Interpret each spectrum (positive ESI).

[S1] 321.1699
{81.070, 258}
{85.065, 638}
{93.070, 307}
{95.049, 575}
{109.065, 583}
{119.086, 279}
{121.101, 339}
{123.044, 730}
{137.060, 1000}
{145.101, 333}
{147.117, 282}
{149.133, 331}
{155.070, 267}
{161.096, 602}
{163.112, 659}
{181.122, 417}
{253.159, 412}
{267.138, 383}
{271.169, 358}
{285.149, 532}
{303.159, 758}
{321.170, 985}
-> Composition C18H25O5+; not identified further. Retention 4.8 min.
Peak assignments: 81.070 C6H9+; 85.065 C5H9O+; 93.070 C7H9+; 95.049 C6H7O+; 109.065 C7H9O+; 119.086 C9H11+; 123.044 C7H7O2+; 137.060 C8H9O2+; 145.101 C11H13+; 147.117 C11H15+; 149.133 C11H17+; 155.070 C8H11O3+; 161.096 C11H13O+; 163.112 C11H15O+; 181.122 C11H17O2+; 267.138 C18H19O2+ (3 H2O lost); 285.149 C18H21O3+ (2 H2O lost); 303.159 C18H23O4+ (H2O lost); 321.170 C18H25O5+ precursor

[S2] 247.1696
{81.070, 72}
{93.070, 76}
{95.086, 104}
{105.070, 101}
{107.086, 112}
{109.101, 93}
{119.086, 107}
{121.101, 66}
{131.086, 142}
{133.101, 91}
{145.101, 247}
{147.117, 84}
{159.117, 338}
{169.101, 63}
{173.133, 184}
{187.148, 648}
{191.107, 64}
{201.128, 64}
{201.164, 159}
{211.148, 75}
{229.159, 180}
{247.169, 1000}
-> Composition C16H23O2+; not identified further. Retention 4.8 min.
Peak assignments: 81.070 C6H9+; 93.070 C7H9+; 95.086 C7H11+; 105.070 C8H9+; 107.086 C8H11+; 109.101 C8H13+; 119.086 C9H11+; 131.086 C10H11+; 133.101 C10H13+; 145.101 C11H13+; 147.117 C11H15+; 159.117 C12H15+ (C4H8O2 lost); 169.101 C13H13+ (C3H10O2 lost); 173.133 C13H17+ (C3H6O2 lost); 187.148 C14H19+ (C2H4O2 lost); 191.107 C12H15O2+ (C4H8 lost); 201.128 C14H17O+ (C2H6O lost); 201.164 C15H21+ (CH2O2 lost); 211.148 C16H19+ (2 H2O lost); 229.159 C16H21O+ (H2O lost); 247.169 C16H23O2+ precursor

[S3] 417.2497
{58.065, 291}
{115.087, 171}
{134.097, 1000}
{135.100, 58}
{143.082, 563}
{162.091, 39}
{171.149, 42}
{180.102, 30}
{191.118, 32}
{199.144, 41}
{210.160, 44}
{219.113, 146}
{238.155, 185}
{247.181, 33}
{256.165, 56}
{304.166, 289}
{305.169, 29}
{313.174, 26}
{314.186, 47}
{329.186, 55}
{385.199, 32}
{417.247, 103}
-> C22H33N4O4+; most likely C22H32N4O4 as [M+H]+. No structure assigned. Class: Carboxylic acids and derivatives. Retention 4.8 min.
Peak assignments: 58.065 C3H8N+; 115.087 C5H11N2O+; 134.097 C9H12N+; 143.082 C6H11N2O2+; 171.149 C9H19N2O+; 199.144 C10H19N2O2+; 210.160 C11H20N3O+; 219.113 C12H15N2O2+; 238.155 C12H20N3O2+; 256.165 C12H22N3O3+; 304.166 C16H22N3O3+; 314.186 C18H24N3O2+; 329.186 C19H25N2O3+ (C3H8N2O lost); 417.247 C22H33N4O4+ precursor
Possible structures for C22H32N4O4 [M+H]+ (probability): CC(C)CC1N=C(O)C(C)N(C)C(=O)CN=C(O)C(Cc2ccccc2)N(C)C1=O, p=14%; CC(C)CC1NC(=O)C(Cc2ccccc2)N(C)C(=O)CNC(=O)C(C)N(C)C1=O (in silico), p=3%; none of these, p=83%

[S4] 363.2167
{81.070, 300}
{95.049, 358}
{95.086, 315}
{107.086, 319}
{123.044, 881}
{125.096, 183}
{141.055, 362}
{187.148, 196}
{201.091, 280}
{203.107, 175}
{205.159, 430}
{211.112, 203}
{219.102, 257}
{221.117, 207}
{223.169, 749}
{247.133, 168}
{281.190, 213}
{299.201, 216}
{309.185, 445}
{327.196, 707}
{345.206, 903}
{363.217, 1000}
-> Composition C21H31O5+; not identified further. Class: Prenol lipids. Retention 4.8 min.
Peak assignments: 81.070 C6H9+; 95.049 C6H7O+; 95.086 C7H11+; 107.086 C8H11+; 123.044 C7H7O2+; 125.096 C8H13O+; 141.055 C7H9O3+; 187.148 C14H19+; 201.091 C13H13O2+; 203.107 C13H15O2+; 205.159 C14H21O+; 219.102 C13H15O3+; 221.117 C13H17O3+; 223.169 C14H23O2+; 247.133 C15H19O3+; 281.190 C20H25O+ (CH6O4 lost); 299.201 C20H27O2+ (CH2O2 + H2O lost); 309.185 C21H25O2+ (3 H2O lost); 327.196 C21H27O3+ (2 H2O lost); 345.206 C21H29O4+ (H2O lost); 363.217 C21H31O5+ precursor

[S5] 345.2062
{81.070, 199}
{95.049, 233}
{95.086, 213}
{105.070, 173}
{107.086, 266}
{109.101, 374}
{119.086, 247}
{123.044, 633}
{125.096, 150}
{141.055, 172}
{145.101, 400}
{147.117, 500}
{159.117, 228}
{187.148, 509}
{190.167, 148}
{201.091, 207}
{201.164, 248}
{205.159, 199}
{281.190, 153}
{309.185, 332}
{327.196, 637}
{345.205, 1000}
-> Composition C21H29O4+; not identified further. Retention 4.8 min.
Peak assignments: 81.070 C6H9+; 95.049 C6H7O+; 95.086 C7H11+; 105.070 C8H9+; 107.086 C8H11+; 109.101 C8H13+; 119.086 C9H11+; 123.044 C7H7O2+; 125.096 C8H13O+; 141.055 C7H9O3+; 145.101 C11H13+; 147.117 C11H15+; 159.117 C12H15+; 187.148 C14H19+; 201.091 C13H13O2+; 201.164 C15H21+; 205.159 C14H21O+; 281.190 C20H25O+ (CH2O2 + H2O lost); 309.185 C21H25O2+ (2 H2O lost); 327.196 C21H27O3+ (H2O lost); 345.205 C21H29O4+ precursor

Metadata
Organism or sample type: Alternaria
Acquired on: Q Exactive
Sample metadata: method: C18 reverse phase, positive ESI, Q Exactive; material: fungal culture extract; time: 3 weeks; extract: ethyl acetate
Data set: Chemical and Genetic Fungal Diversity
